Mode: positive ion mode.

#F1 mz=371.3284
294.279 100 C19H36NO+ loss of C2H7NO2
336.289 25 C21H38NO2+ loss of H2O + NH3
277.252 21 C19H33O+ loss of C2H10N2O2
353.316 21 C21H41N2O2+ loss of H2O
276.268 16 C19H34N+ loss of C2H9NO3
318.279 11 C21H36NO+ loss of 2 H2O + NH3
335.305 9 C21H39N2O+ loss of 2 H2O
95.085 7 C7H11+
111.044 6 C6H7O2+
81.070 6 C6H9+
266.212 5
280.226 5
252.195 4
135.080 4 C9H11O+
Result: Ion formula C21H43N2O3+; adduct and structure open. Eluted at 340 s.

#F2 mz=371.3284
371.327 100 C21H43N2O3+ (precursor)
353.316 96 C21H41N2O2+ loss of H2O
336.290 30 C21H38NO2+ loss of H2O + NH3
335.306 23 C21H39N2O+ loss of 2 H2O
294.279 21 C19H36NO+ loss of C2H7NO2
354.299 8 C21H40NO3+ loss of NH3
318.279 5 C21H36NO+ loss of 2 H2O + NH3
353.149 5
276.266 2
43.053 2
Result: Ion formula C21H43N2O3+; adduct and structure open. Eluted at 340 s.

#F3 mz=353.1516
353.150 100 C20H21N2O4+ (precursor)
182.081 39 C9H12NO3+
212.107 37 C14H14NO+
335.138 27 C20H19N2O3+ loss of H2O
325.153 9 C19H21N2O3+ loss of CO
252.103 8
146.059 8 C9H8NO+
190.087 8
335.304 5
170.057 5 C8H10O4+•
311.140 5 C18H19N2O3+ loss of C2H2O
336.122 5 C20H18NO4+ loss of NH3
140.069 4 C7H10NO2+
164.071 4 C9H10NO2+
Result: C20H21N2O4+; most likely C20H20N2O4 as [M+H]+. No structure assigned. Eluted at 341 s.
Chance of each structure for C20H20N2O4 [M+H]+: CC(=O)C1=C(O)C2C3C4C(=O)Nc5cccc(c54)CC3C(C)(C)N2C1=O (in silico) 13%; other 87%

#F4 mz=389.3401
88.038 100 C3H6NO2+
389.337 71 C21H45N2O4+ (precursor)
60.044 59 C2H6NO+
87.055 42 C3H7N2O+
371.327 39 C21H43N2O3+ loss of H2O
294.279 29 C19H36NO+ loss of C2H9NO3
70.028 21 C3H4NO+
336.290 17 C21H38NO2+ loss of 2 H2O + NH3
354.300 15 C21H40NO3+ loss of H2O + NH3
139.038 14 C7H7O3+
318.279 10 C21H36NO+ loss of H9NO3
312.290 8 C19H38NO2+ loss of C2H7NO2
283.133 7
276.266 7
Result: C21H45N2O4+; most likely C21H44N2O4 as [M+H]+. No structure assigned. Eluted at 340 s.

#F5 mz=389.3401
60.044 100 C2H6NO+
70.028 29 C3H4NO+
88.039 24 C3H6NO2+
87.054 24 C3H7N2O+
55.054 14 C4H7+
95.085 14 C7H11+
67.053 14 C5H7+
81.070 14 C6H9+
43.017 13 C2H3O+
44.049 11 C2H6N+
83.048 11 C5H7O+
57.069 11 C4H9+
109.100 9 C8H13+
91.053 9 C7H7+
Result: C21H45N2O4+; most likely C21H44N2O4 as [M+H]+. No structure assigned. Eluted at 340 s.

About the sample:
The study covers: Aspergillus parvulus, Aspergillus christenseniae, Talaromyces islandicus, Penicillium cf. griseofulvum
Mass spectrometer: 6545 Q-TOF LC/MS
Study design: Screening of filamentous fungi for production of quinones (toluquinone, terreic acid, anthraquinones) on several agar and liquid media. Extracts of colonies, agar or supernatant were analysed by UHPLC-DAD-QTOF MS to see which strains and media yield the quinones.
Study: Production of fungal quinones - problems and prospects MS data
